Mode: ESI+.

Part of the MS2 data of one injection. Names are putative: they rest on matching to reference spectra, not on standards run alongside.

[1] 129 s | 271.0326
mz=80.0508 int=4
mz=92.0429 int=6
mz=92.0566 int=5
mz=108.0443 int=26 = C6H6NO+
mz=116.0110 int=5
mz=116.0281 int=5 = C3H6N3S+
mz=133.1024 int=3
mz=141.0986 int=3
mz=155.9787 int=4
mz=156.0127 int=100
mz=157.0128 int=17 = C7H9S2+
mz=158.0072 int=7
mz=269.1384 int=4
mz=271.0296 int=43 = C9H11N4O2S2+ (precursor)
ID: Neutral formula C9H10N4O2S2 ([M+H]+); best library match sulfamethizole, SMILES Cc1nnc(NS(=O)(=O)c2ccc(N)cc2)s1. Isomers are not excluded. Belongs to Benzenoids > Benzene and substituted derivatives.

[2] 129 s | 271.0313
mz=78.0346 int=2
mz=92.0490 int=6 = C6H6N+ (*c1ccc(N)cc1)
mz=108.0443 int=21 = C6H6NO+
mz=109.0461 int=1
mz=116.0284 int=4 = C3H6N3S+
mz=155.9800 int=1
mz=156.0111 int=100 = C6H6NO2S+ (*S(=O)(=O)c1ccc(N)cc1)
mz=157.0140 int=8
mz=158.0071 int=2
mz=271.0309 int=59 = C9H11N4O2S2+ (precursor)
ID: Putatively sulfamethizole (C9H10N4O2S2, [M+H]+): Cc1nnc(NS(=O)(=O)c2ccc(N)cc2)s1 Stereochemistry is not determined. (Benzenoids / Benzene and substituted derivatives)

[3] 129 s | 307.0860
mz=93.0372 int=7 = C3H9OS+
mz=123.0797 int=8 = C8H11O+
mz=124.0884 int=10
mz=148.0496 int=6 = C7H6N3O+
mz=149.0138 int=6
mz=184.0015 int=9
mz=186.0298 int=18
mz=204.0423 int=11
mz=241.0457 int=5
mz=241.1100 int=8
mz=259.0481 int=6
mz=289.0774 int=6
mz=305.1441 int=7
mz=307.0861 int=100 = C13H15N4O3S+ (precursor)
ID: C13H15N4O3S+; most likely C13H14N4O3S as [M+H]+. No structure assigned. Likely class: Benzene and substituted derivatives.
Ranked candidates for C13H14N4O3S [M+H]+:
  C=Nc1ccc(S(=O)(=O)Nc2nc(C)cc(C)n2)cc1O (in silico) 0.11
  CC(=O)Nc1ccc(S(=O)(=O)Nc2nccc(C)n2)cc1 0.07
  Cc1cc(C)nc(NS(=O)(=O)c2ccc(NC=O)cc2)n1 0.06
  formylsulfamethin, Cc1cc(NS(=O)(=O)c2ccc(NC=O)cc2)nc(C)n1 0.06
  other 0.70

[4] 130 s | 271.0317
mz=92.0480 int=4
mz=108.0442 int=18 = C6H6NO+
mz=116.0268 int=5 = C3H6N3S+
mz=156.0111 int=100 = C6H6NO2S+ (*S(=O)(=O)c1ccc(N)cc1)
mz=157.0136 int=9
mz=158.0072 int=2
mz=177.9732 int=1
mz=271.0313 int=57 = C9H11N4O2S2+ (precursor)
ID: sulfamethizole, C9H10N4O2S2, [M+H]+, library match (level 2). SMILES Cc1nnc(NS(=O)(=O)c2ccc(N)cc2)s1 Isomers are not excluded. Belongs to Benzenoids / Benzene and substituted derivatives.

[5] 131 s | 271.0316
mz=92.0492 int=4 = C6H6N+ (*c1ccc(N)cc1)
mz=96.0437 int=1
mz=108.0445 int=17 = C6H6NO+
mz=116.0270 int=2 = C3H6N3S+
mz=156.0111 int=100 = C6H6NO2S+ (*S(=O)(=O)c1ccc(N)cc1)
mz=157.0132 int=10
mz=158.0060 int=2
mz=271.0320 int=55 = C9H11N4O2S2+ (precursor)
ID: sulfamethizole, C9H10N4O2S2, [M+H]+, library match (level 2). SMILES Cc1nnc(NS(=O)(=O)c2ccc(N)cc2)s1. Class: Benzenoids > Benzene and substituted derivatives.

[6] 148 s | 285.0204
mz=92.0501 int=4
mz=93.0474 int=1
mz=108.0443 int=16 = C6H6NO+
mz=130.0175 int=3
mz=156.0109 int=100 = C6H6NO2S+ (*S(=O)(=O)c1ccc(N)cc1)
mz=157.0158 int=5
mz=158.0080 int=4
mz=166.9997 int=1
mz=191.9644 int=2
mz=198.8704 int=1
mz=283.1525 int=1
mz=285.0205 int=46 = C10H10ClN4O2S+ (precursor)
ID: [M+H]+ of C10H9ClN4O2S: Sulfachloropyridazine, Nc1ccc(S(=O)(=O)Nc2ccc(Cl)nn2)cc1. Likely class: Benzene and substituted derivatives.
Ranked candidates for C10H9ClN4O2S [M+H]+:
  Sulfachloropyridazine, Nc1ccc(S(=O)(=O)Nc2ccc(Cl)nn2)cc1 0.91
  Sulfaclozine, Nc1ccc(S(=O)(=O)Nc2cncc(Cl)n2)cc1 0.04
  other 0.05

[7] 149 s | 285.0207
mz=92.0489 int=5 = C6H6N+ (*c1ccc(N)cc1)
mz=108.0437 int=14 = C6H6NO+
mz=109.0469 int=1
mz=130.0158 int=4 = C4H5ClN3+ (*Nc1ccc(Cl)nn1)
mz=156.0113 int=100 = C6H6NO2S+ (*S(=O)(=O)c1ccc(N)cc1)
mz=157.0141 int=6
mz=158.0078 int=2
mz=285.0209 int=53 = C10H10ClN4O2S+ (precursor)
ID: [M+H]+ of C10H9ClN4O2S: Sulfachloropyridazine, Nc1ccc(S(=O)(=O)Nc2ccc(Cl)nn2)cc1. Likely class: Benzene and substituted derivatives.
Ranked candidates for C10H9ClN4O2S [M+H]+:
  Sulfachloropyridazine, Nc1ccc(S(=O)(=O)Nc2ccc(Cl)nn2)cc1 0.91
  Sulfaclozine, Nc1ccc(S(=O)(=O)Nc2cncc(Cl)n2)cc1 0.04
  other 0.05

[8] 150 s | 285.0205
mz=92.0495 int=4
mz=108.0438 int=14 = C6H6NO+
mz=109.0482 int=2
mz=130.0167 int=3
mz=132.0105 int=1
mz=156.0110 int=100 = C6H6NO2S+ (*S(=O)(=O)c1ccc(N)cc1)
mz=157.0121 int=7
mz=158.0072 int=2
mz=285.0201 int=45 = C10H10ClN4O2S+ (precursor)
ID: [M+H]+ of C10H9ClN4O2S: Sulfachloropyridazine, Nc1ccc(S(=O)(=O)Nc2ccc(Cl)nn2)cc1. Likely class: Benzene and substituted derivatives.
Ranked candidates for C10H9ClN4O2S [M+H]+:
  Sulfachloropyridazine, Nc1ccc(S(=O)(=O)Nc2ccc(Cl)nn2)cc1 0.91
  Sulfaclozine, Nc1ccc(S(=O)(=O)Nc2cncc(Cl)n2)cc1 0.04
  other 0.05
